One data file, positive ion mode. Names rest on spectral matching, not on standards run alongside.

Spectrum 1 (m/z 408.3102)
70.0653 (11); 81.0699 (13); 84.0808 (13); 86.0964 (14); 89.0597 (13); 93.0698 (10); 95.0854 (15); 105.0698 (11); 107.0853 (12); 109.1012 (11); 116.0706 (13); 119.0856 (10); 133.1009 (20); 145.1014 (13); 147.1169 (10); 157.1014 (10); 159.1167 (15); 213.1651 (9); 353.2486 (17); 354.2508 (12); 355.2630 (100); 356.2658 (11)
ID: The ion is C24H42NO4+. Class: Steroids and steroid derivatives. (p = 1.00). RT = 255 s.
Peak formulas, by exact mass: 355.2630 C24H35O2+; 159.1167 C12H15+; 157.1014 C12H13+; 147.1169 C11H15+; 145.1014 C11H13+; 119.0856 C9H11+; 109.1012 C8H13+; 107.0853 C8H11+; 105.0698 C8H9+; 95.0854 C7H11+; 93.0698 C7H9+; 81.0699 C6H9+

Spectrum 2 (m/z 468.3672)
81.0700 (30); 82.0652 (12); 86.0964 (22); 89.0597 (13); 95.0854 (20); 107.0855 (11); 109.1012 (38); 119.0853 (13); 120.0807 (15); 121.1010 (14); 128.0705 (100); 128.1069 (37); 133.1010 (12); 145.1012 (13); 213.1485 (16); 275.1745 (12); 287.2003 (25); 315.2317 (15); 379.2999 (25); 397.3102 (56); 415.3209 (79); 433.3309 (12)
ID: The ion is C27H50NO5+. Class: Steroids and steroid derivatives. (p = 0.95). RT = 269 s.
Peak formulas, by exact mass: 433.3309 C27H45O4+; 415.3209 C27H43O3+; 397.3102 C27H41O2+; 379.2999 C27H39O+; 213.1485 C12H21O3+; 145.1012 C11H13+; 121.1010 C9H13+; 119.0853 C9H11+; 109.1012 C8H13+; 107.0855 C8H11+; 95.0854 C7H11+; 81.0700 C6H9+

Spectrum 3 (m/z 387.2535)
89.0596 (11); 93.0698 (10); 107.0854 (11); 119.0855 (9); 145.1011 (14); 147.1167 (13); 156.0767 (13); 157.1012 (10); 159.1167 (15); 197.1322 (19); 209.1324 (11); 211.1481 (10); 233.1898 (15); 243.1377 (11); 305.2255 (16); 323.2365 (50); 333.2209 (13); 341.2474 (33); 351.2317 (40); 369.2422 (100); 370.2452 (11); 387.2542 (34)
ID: The ion is C24H35O4+. Class: Steroids and steroid derivatives. (p = 1.00). RT = 253 s.
Peak formulas, by exact mass: 387.2542 C24H35O4+ precursor; 369.2422 C24H33O3+; 351.2317 C24H31O2+; 341.2474 C23H33O2+; 333.2209 C24H29O+; 323.2365 C23H31O+; 305.2255 C23H29+; 243.1377 C16H19O2+; 233.1898 C16H25O+; 211.1481 C16H19+; 209.1324 C16H17+; 197.1322 C15H17+; 159.1167 C12H15+; 157.1012 C12H13+; 147.1167 C11H15+; 145.1011 C11H13+; 119.0855 C9H11+; 107.0854 C8H11+; 93.0698 C7H9+

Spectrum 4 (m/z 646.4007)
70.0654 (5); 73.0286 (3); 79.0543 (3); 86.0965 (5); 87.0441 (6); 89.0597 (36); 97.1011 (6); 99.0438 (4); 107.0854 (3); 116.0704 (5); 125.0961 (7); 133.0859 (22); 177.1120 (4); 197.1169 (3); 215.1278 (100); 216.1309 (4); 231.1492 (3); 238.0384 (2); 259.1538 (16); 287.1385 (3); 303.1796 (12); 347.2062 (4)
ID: Ion C29H60NO14+, likely [M+NH4]+ of C29H56O14; structure open. (p = 0.96). RT = 247 s.
Possible structures for C29H56O14 [M+NH4]+ (probability): O=C(O)CCCCCCCC(=O)OCCOCCOCCOCCOCCOCCOCCOCCOCCOCCO (in silico), p=0.16; none of these, p=0.84
Peak formulas, by exact mass: 347.2062 C17H31O7+; 303.1796 C15H27O6+; 259.1538 C13H23O5+; 215.1278 C11H19O4+; 125.0961 C8H13O+; 97.1011 C7H13+; 89.0597 C4H9O2+; 87.0441 C4H7O2+

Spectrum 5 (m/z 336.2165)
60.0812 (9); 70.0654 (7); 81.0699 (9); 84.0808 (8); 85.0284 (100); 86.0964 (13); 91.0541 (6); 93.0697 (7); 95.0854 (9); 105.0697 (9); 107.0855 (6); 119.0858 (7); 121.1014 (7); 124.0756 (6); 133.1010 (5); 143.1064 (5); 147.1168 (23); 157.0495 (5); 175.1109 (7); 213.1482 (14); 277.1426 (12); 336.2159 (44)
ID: The ion is C19H30NO4+. Class: Fatty Acyls. (p = 1.00). RT = 254 s.
Peak formulas, by exact mass: 336.2159 C19H30NO4+ precursor; 277.1426 C16H21O4+; 213.1482 C12H21O3+; 175.1109 C12H15O+; 157.0495 C7H9O4+; 147.1168 C11H15+; 143.1064 C8H15O2+; 124.0756 C7H10NO+; 121.1014 C9H13+; 119.0858 C9H11+; 107.0855 C8H11+; 105.0697 C8H9+; 95.0854 C7H11+; 93.0697 C7H9+; 91.0541 C7H7+; 86.0964 C5H12N+; 85.0284 C4H5O2+; 84.0808 C5H10N+; 81.0699 C6H9+; 70.0654 C4H8N+; 60.0812 C3H10N+

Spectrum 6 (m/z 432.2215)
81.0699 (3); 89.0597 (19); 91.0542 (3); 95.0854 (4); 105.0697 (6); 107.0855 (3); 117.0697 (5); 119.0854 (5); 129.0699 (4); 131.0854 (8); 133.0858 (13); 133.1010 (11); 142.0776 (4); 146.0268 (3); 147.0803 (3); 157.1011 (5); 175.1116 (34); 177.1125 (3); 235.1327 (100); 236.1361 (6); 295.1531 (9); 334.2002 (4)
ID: Ion C20H34NO9+, likely [M+NH4]+ of C20H30O9; structure open. Class: Carboxylic acids and derivatives. (p = 0.97). RT = 265 s.
Peak formulas, by exact mass: 295.1531 C16H23O5+; 235.1327 C14H19O3+; 175.1116 C12H15O+; 157.1011 C12H13+; 131.0854 C10H11+; 119.0854 C9H11+; 117.0697 C9H9+; 105.0697 C8H9+; 95.0854 C7H11+; 89.0597 C4H9O2+

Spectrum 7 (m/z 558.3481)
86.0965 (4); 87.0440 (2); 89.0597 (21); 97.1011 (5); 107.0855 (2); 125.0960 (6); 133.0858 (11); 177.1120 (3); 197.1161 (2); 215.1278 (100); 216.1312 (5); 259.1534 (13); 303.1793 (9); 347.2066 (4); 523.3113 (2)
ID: Ion C25H52NO12+, likely [M+NH4]+ of C25H48O12; structure open. (p = 0.99). RT = 240 s.
Possible structures for C25H48O12 [M+NH4]+ (probability): O=C(O)CCCCCCCC(=O)OCCOCCOCCOCCOCCOCCOCCOCCO (in silico), p=0.13; O=C(CCCCCCCC(=O)OCCOCCOCCOCCO)OCCOCCOCCOCCO (in silico), p=0.09; none of these, p=0.78
Peak formulas, by exact mass: 303.1793 C15H27O6+; 259.1534 C13H23O5+; 215.1278 C11H19O4+; 125.0960 C8H13O+; 97.1011 C7H13+; 89.0597 C4H9O2+

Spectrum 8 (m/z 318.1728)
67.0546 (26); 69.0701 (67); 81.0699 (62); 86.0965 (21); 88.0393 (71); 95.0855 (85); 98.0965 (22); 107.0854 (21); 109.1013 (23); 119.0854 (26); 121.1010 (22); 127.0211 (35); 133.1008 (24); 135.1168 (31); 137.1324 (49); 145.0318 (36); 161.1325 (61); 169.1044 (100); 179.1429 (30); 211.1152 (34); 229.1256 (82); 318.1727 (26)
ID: The ion is C15H28NO4S+. Class: Carboxylic acids and derivatives. (p = 0.98). RT = 265 s.
Peak formulas, by exact mass: 318.1727 C15H28NO4S+ precursor; 229.1256 C12H21O2S+; 211.1152 C12H19OS+; 179.1429 C12H19O+; 169.1044 C10H17S+; 161.1325 C12H17+; 145.0318 C6H9O2S+; 137.1324 C10H17+; 135.1168 C10H15+; 127.0211 C6H7OS+; 121.1010 C9H13+; 119.0854 C9H11+; 109.1013 C8H13+; 107.0854 C8H11+; 98.0965 C6H12N+; 95.0855 C7H11+; 88.0393 C3H6NO2+; 86.0965 C5H12N+; 81.0699 C6H9+; 69.0701 C5H9+; 67.0546 C5H7+

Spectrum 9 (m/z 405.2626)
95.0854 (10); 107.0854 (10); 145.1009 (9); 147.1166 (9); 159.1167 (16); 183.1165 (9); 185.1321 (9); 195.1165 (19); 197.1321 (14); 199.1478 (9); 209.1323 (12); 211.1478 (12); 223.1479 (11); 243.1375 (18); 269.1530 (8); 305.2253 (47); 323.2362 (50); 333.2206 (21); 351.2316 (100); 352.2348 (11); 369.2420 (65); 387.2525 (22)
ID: [M+H]+ of 3a-7,12-diketo-cholanic-acid (C24H36O5); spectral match. CC(CCC(=O)O)C1CCC2C3C(=O)CC4CC(O)CCC4(C)C3CC(=O)C12C. (Steroids and steroid derivatives). RT = 259 s.
Peak formulas, by exact mass: 387.2525 C24H35O4+; 369.2420 C24H33O3+; 351.2316 C24H31O2+; 323.2362 C23H31O+; 305.2253 C23H29+; 243.1375 C16H19O2+; 211.1478 C16H19+; 209.1323 C16H17+; 199.1478 C15H19+; 197.1321 C15H17+; 195.1165 C15H15+; 185.1321 C14H17+; 183.1165 C14H15+; 159.1167 C12H15+; 147.1166 C11H15+; 145.1009 C11H13+; 107.0854 C8H11+; 95.0854 C7H11+

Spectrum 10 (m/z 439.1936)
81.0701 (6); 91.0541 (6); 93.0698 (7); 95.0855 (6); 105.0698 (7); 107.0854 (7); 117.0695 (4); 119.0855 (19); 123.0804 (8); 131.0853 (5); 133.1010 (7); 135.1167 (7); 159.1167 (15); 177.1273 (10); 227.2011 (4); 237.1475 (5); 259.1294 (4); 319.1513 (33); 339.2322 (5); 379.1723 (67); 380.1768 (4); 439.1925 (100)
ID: Ion C20H32NaO9+, likely [M+Na]+ of C20H32O9; structure open. Class: Carboxylic acids and derivatives. (p = 0.98). RT = 268 s.
Peak formulas, by exact mass: 439.1925 C20H32NaO9+ precursor; 379.1723 C18H28NaO7+; 319.1513 C16H24NaO5+; 259.1294 C14H20NaO3+; 237.1475 C14H21O3+; 227.2011 C14H27O2+; 177.1273 C12H17O+; 159.1167 C12H15+; 135.1167 C10H15+; 131.0853 C10H11+; 123.0804 C8H11O+; 119.0855 C9H11+; 117.0695 C9H9+; 107.0854 C8H11+; 105.0698 C8H9+; 95.0855 C7H11+; 93.0698 C7H9+; 91.0541 C7H7+; 81.0701 C6H9+

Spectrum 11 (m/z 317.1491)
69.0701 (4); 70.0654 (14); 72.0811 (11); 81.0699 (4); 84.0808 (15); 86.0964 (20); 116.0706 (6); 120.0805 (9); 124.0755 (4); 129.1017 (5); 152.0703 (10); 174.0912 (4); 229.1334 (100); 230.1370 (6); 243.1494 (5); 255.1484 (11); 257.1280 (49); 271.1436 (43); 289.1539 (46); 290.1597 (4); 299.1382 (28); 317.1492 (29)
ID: Ion C17H21N2O4+, likely [M+H]+ of C17H20N2O4; structure open. (p = 0.85). RT = 222 s.
Peak formulas, by exact mass: 317.1492 C17H21N2O4+ precursor; 299.1382 C17H19N2O3+; 289.1539 C16H21N2O3+; 271.1436 C16H19N2O2+; 257.1280 C15H17N2O2+; 255.1484 C16H19N2O+; 243.1494 C15H19N2O+; 229.1334 C14H17N2O+; 174.0912 C11H12NO+; 152.0703 C8H10NO2+; 129.1017 C6H13N2O+; 120.0805 C8H10N+; 116.0706 C5H10NO2+; 86.0964 C5H12N+; 84.0808 C5H10N+; 72.0811 C4H10N+; 70.0654 C4H8N+

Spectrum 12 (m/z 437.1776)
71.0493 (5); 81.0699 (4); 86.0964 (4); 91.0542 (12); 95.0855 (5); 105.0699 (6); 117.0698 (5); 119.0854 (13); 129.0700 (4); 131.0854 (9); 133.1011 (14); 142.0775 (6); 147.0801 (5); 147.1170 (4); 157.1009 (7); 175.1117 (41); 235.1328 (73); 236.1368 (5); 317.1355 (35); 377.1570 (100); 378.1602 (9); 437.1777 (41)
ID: Ion C20H30NaO9+, likely [M+Na]+ of C20H30O9; structure open. Class: Carboxylic acids and derivatives. (p = 0.98). RT = 265 s.
Possible structures for C20H30O9 [M+Na]+ (probability): C=C(CCOC(C)=O)CC1CC(OC(C)=O)C(OC(C)=O)C(CCOC(C)=O)O1, p=0.11; CC(=O)OC(C)CC(CC(CC1CC2CC(CC(=O)O2)O1)OC(C)=O)OC(C)=O (in silico), p=0.09; CC(=O)OC(C)CC(CC(CC1CC(OC(C)=O)C=CO1)OC(C)=O)OC(C)=O (in silico), p=0.05; C=CC(CC(COC(C)=O)OC(C)=O)OC(C=C)CC(COC(C)=O)OC(C)=O, p=0.04; none of these, p=0.71
Peak formulas, by exact mass: 437.1777 C20H30NaO9+ precursor; 377.1570 C18H26NaO7+; 317.1355 C16H22NaO5+; 235.1328 C14H19O3+; 175.1117 C12H15O+; 157.1009 C12H13+; 147.1170 C11H15+; 147.0801 C10H11O+; 131.0854 C10H11+; 129.0700 C10H9+; 119.0854 C9H11+; 117.0698 C9H9+; 105.0699 C8H9+; 95.0855 C7H11+; 91.0542 C7H7+; 71.0493 C4H7O+

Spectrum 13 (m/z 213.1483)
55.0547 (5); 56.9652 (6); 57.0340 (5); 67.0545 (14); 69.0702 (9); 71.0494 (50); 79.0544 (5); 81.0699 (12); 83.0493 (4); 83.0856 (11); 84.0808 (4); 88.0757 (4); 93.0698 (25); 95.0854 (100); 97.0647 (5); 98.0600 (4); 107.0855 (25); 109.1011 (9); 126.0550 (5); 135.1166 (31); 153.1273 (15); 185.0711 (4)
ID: The ion is C12H21O3+. (p = 1.00). RT = 269 s.
Peak formulas, by exact mass: 153.1273 C10H17O+; 135.1166 C10H15+; 109.1011 C8H13+; 107.0855 C8H11+; 97.0647 C6H9O+; 95.0854 C7H11+; 93.0698 C7H9+; 83.0856 C6H11+; 83.0493 C5H7O+; 81.0699 C6H9+; 79.0544 C6H7+; 71.0494 C4H7O+; 69.0702 C5H9+; 67.0545 C5H7+; 57.0340 C3H5O+; 55.0547 C4H7+

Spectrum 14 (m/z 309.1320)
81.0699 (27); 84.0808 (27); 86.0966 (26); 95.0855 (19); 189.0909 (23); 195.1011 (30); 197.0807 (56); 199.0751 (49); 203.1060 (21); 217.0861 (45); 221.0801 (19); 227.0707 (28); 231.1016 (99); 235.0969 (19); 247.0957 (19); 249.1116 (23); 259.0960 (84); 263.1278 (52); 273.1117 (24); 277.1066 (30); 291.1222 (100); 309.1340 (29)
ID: Ion C16H21O6+; neutral C16H20O6, RDBE 7; structure open. RT = 264 s.
Peak formulas, by exact mass: 309.1340 C16H21O6+ precursor; 291.1222 C16H19O5+; 277.1066 C15H17O5+; 273.1117 C16H17O4+; 263.1278 C15H19O4+; 259.0960 C15H15O4+; 249.1116 C14H17O4+; 247.0957 C14H15O4+; 235.0969 C13H15O4+; 231.1016 C14H15O3+; 227.0707 C14H11O3+; 221.0801 C12H13O4+; 217.0861 C13H13O3+; 203.1060 C13H15O2+; 199.0751 C13H11O2+; 197.0807 C10H13O4+; 195.1011 C11H15O3+; 189.0909 C12H13O2+; 95.0855 C7H11+; 81.0699 C6H9+

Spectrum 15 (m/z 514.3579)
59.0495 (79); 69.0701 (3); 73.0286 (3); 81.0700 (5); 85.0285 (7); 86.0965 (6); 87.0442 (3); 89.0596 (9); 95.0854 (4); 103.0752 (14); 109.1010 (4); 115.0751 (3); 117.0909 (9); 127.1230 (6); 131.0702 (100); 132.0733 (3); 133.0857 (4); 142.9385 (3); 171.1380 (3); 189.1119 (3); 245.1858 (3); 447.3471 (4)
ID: Ion C24H52NO10+, likely [M+NH4]+ of C24H48O10; structure open. (p = 0.94). RT = 272 s.
Possible structures for C24H48O10 [M+NH4]+ (probability): CC(O)COC(C)COC(C)COC(C)COC(C)COC(C)COC(C)COC(C)C(=O)O (in silico), p=0.16; CC(O)COC(C)COC(C)COC(C)C(=O)OC(C)COC(C)COC(C)COC(C)CO, p=0.08; CC(O)COC(C)COC(C)COC(C)COC(C)COC(C)COC(C)COCCC(=O)O, p=0.04; none of these, p=0.72
Peak formulas, by exact mass: 131.0702 C6H11O3+; 117.0909 C6H13O2+; 109.1010 C8H13+; 103.0752 C5H11O2+; 95.0854 C7H11+; 89.0596 C4H9O2+; 85.0285 C4H5O2+; 81.0700 C6H9+; 59.0495 C3H7O+

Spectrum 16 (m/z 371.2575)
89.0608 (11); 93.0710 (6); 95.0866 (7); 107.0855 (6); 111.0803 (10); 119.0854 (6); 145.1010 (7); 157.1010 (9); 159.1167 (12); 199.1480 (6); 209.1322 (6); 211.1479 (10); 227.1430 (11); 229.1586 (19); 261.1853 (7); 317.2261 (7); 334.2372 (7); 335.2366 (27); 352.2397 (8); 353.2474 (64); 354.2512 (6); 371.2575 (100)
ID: The ion is C24H35O3+. Class: Steroids and steroid derivatives. (p = 1.00). RT = 259 s.
Peak formulas, by exact mass: 371.2575 C24H35O3+ precursor; 353.2474 C24H33O2+; 352.2397 C24H32O2+•; 335.2366 C24H31O+; 317.2261 C24H29+; 261.1853 C17H25O2+; 229.1586 C16H21O+; 227.1430 C16H19O+; 211.1479 C16H19+; 209.1322 C16H17+; 199.1480 C15H19+; 159.1167 C12H15+; 157.1010 C12H13+; 145.1010 C11H13+; 119.0854 C9H11+; 111.0803 C7H11O+; 107.0855 C8H11+

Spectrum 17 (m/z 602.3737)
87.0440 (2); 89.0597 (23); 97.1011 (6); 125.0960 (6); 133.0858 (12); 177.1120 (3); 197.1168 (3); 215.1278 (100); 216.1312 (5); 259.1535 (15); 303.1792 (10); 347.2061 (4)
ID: Ion C27H56NO13+, likely [M+NH4]+ of C27H52O13; structure open. (p = 0.98). RT = 243 s.
Possible structures for C27H52O13 [M+NH4]+ (probability): O=C(O)CCCCCCCC(=O)OCCOCCOCCOCCOCCOCCOCCOCCOCCO (in silico), p=0.15; O=C(CCCCCCCC(=O)OCCOCCOCCOCCOCCO)OCCOCCOCCOCCO (in silico), p=0.07; none of these, p=0.78
Peak formulas, by exact mass: 303.1792 C15H27O6+; 259.1535 C13H23O5+; 215.1278 C11H19O4+; 125.0960 C8H13O+; 97.1011 C7H13+; 89.0597 C4H9O2+

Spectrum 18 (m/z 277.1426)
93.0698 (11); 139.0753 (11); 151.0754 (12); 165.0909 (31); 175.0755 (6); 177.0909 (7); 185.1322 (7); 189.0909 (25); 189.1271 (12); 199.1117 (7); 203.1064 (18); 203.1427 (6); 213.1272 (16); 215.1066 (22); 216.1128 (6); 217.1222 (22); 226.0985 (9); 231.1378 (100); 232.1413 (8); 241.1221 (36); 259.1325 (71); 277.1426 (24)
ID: Ion C16H21O4+, likely [M+H]+ of C16H20O4; structure open. (p = 0.85). RT = 244 s.
Possible structures (probability): CC1=C(C)C(=O)C(CCC2(C)CCC(=O)O2)=C(C)C1=O as [M+H]+, p=0.21; CC(=CCC1=C(C)C(=O)C(C)=C(C)C1=O)CCC(=O)O as [M+H]+, p=0.16; Tocopheronic acid, CC1=C(C)C(=O)C(CCC(C)(O)CCC(=O)O)=C(C)C1=O as [M+H-H2O]+, p=0.07; none of these, p=0.56
Peak formulas, by exact mass: 277.1426 C16H21O4+ precursor; 259.1325 C16H19O3+; 241.1221 C16H17O2+; 231.1378 C15H19O2+; 217.1222 C14H17O2+; 215.1066 C14H15O2+; 213.1272 C15H17O+; 203.1427 C14H19O+; 203.1064 C13H15O2+; 199.1117 C14H15O+; 189.1271 C13H17O+; 189.0909 C12H13O2+; 185.1322 C14H17+; 177.0909 C11H13O2+; 175.0755 C11H11O2+; 165.0909 C10H13O2+; 151.0754 C9H11O2+; 139.0753 C8H11O2+; 93.0698 C7H9+

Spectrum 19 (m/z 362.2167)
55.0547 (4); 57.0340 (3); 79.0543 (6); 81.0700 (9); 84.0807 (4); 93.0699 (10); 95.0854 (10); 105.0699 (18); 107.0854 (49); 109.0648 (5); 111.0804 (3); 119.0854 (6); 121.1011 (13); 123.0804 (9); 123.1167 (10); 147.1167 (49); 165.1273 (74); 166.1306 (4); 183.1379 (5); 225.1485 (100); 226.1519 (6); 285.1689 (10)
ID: Ion C17H32NO7+, likely [M+NH4]+ of C17H28O7; structure open. Class: Carboxylic acids and derivatives. (p = 0.99). RT = 272 s.
Peak formulas, by exact mass: 285.1689 C15H25O5+; 225.1485 C13H21O3+; 183.1379 C11H19O2+; 165.1273 C11H17O+; 147.1167 C11H15+; 123.1167 C9H15+; 123.0804 C8H11O+; 121.1011 C9H13+; 119.0854 C9H11+; 109.0648 C7H9O+; 107.0854 C8H11+; 105.0699 C8H9+; 95.0854 C7H11+; 93.0699 C7H9+; 81.0700 C6H9+; 79.0543 C6H7+

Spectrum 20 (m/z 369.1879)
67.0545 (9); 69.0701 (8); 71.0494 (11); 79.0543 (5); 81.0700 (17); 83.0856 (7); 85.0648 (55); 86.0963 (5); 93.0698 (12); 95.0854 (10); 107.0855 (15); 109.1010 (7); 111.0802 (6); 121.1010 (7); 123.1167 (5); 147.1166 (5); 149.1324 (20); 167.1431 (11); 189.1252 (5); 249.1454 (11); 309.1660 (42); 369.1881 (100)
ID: Ion C17H30NaO7+, likely [M+Na]+ of C17H30O7; structure open. (p = 0.93). RT = 264 s.
Peak formulas, by exact mass: 369.1881 C17H30NaO7+ precursor; 309.1660 C15H26NaO5+; 249.1454 C13H22NaO3+; 189.1252 C11H18NaO+; 167.1431 C11H19O+; 149.1324 C11H17+; 147.1166 C11H15+; 123.1167 C9H15+; 121.1010 C9H13+; 111.0802 C7H11O+; 109.1010 C8H13+; 107.0855 C8H11+; 95.0854 C7H11+; 93.0698 C7H9+; 85.0648 C5H9O+; 83.0856 C6H11+; 81.0700 C6H9+; 79.0543 C6H7+; 71.0494 C4H7O+; 69.0701 C5H9+; 67.0545 C5H7+

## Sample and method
Organism or sample type: Homo sapiens
Acquired on: Q Exactive
Study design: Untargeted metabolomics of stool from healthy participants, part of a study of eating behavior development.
Clinical group: healthy
Extract: ethanol-water (9:1)
Material: stool
Method: C18 RP-UHPLC, Q Exactive, positive mode
Title: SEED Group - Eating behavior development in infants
